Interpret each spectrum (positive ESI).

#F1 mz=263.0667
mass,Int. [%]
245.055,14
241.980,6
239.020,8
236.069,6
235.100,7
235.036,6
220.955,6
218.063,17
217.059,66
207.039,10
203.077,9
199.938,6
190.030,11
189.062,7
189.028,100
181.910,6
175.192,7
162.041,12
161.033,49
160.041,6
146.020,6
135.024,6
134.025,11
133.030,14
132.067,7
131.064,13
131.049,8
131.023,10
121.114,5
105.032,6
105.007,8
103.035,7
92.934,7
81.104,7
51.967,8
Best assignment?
[M+H]+ of C12H10N2O5: cinoxacin, CCn1nc(C(=O)O)c(=O)c2cc3c(cc21)OCO3. Likely class: Diazanaphthalenes. RT 3.6 min.
Peak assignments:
105.032 = C7H5O+
131.049 = C9H7O+
133.030 = C8H5O2+
161.033 = C8H5N2O2+
189.028 = C9H5N2O3+
207.039 = C9H7N2O4+
217.059 = C11H9N2O3+
235.036 = C10H7N2O5+
245.055 = C12H9N2O4+
Ranked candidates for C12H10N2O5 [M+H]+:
cinoxacin, CCn1nc(C(=O)O)c(=O)c2cc3c(cc21)OCO3 100%
something else 0%

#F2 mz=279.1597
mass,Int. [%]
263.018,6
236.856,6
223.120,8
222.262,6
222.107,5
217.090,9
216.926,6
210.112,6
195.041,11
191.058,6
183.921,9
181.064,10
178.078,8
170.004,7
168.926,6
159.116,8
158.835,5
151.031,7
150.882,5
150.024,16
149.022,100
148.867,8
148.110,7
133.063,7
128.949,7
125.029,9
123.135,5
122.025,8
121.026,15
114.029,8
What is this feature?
The ion is C16H23O4+. Likely class: Benzene and substituted derivatives. RT 6.2 min.
Peak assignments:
121.026 = C7H5O2+
133.063 = C9H9O+
149.022 = C8H5O3+
159.116 = C12H15+
181.064 = C13H9O+
Ranked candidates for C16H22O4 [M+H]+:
Dibutyl phthalate, CCCCOC(=O)c1ccccc1C(=O)OCCCC 25%
Diisobutyl phthalate, CC(C)COC(=O)c1ccccc1C(=O)OCC(C)C 4%
something else 71%

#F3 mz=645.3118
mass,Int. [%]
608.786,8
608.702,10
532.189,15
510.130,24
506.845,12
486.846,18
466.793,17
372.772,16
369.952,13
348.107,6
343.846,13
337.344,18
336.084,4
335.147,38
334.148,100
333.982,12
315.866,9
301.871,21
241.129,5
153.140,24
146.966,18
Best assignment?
[2M+Na]+ of C13H21N5O4: Xanthinol, CN(CCO)CC(O)Cn1cnc2c1c(=O)n(C)c(=O)n2C. Likely class: Imidazopyrimidines. This ion alone may not settle the call. RT 2.7 min.
Peak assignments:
153.140 = C9H17N2+
532.189 = C19H27N9NaO8+

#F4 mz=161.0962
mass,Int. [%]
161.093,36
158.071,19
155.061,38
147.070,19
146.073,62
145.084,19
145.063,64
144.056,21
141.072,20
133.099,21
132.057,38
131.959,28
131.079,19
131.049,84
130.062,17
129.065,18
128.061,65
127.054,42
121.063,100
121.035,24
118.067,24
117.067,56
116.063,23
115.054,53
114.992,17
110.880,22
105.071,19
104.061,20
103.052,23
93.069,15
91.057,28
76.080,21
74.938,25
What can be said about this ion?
The ion is C11H13O+. RT 6.0 min.
Peak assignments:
93.069 = C7H9+
103.052 = C8H7+
105.071 = C8H9+
115.054 = C9H7+
121.063 = C8H9O+
127.054 = C10H7+
131.049 = C9H7O+
133.099 = C10H13+
145.063 = C10H9O+

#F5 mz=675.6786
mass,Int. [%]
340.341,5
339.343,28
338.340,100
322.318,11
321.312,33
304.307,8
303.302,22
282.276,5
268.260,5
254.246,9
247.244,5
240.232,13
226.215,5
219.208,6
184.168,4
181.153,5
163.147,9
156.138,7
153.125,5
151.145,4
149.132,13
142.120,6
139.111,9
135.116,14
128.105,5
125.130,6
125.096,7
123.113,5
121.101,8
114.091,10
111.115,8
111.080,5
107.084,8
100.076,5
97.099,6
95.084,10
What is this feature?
The ion is C44H87N2O2+. RT 8.3 min.
Peak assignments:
95.084 = C7H11+
97.099 = C7H13+
100.076 = C5H10NO+
107.084 = C8H11+
111.080 = C7H11O+
111.115 = C8H15+
114.091 = C6H12NO+
121.101 = C9H13+
125.096 = C8H13O+
135.116 = C10H15+
139.111 = C9H15O+
149.132 = C11H17+
156.138 = C9H18NO+
163.147 = C12H19+
184.168 = C11H22NO+
226.215 = C14H28NO+
240.232 = C15H30NO+
254.246 = C16H32NO+
268.260 = C17H34NO+
282.276 = C18H36NO+
321.312 = C22H41O+
338.340 = C22H44NO+

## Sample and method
Mass spectrometer: maXis
Extract: methanol
Run type: standard
Dose: 10 µM
Title: NIH Pharmacologically Active Library
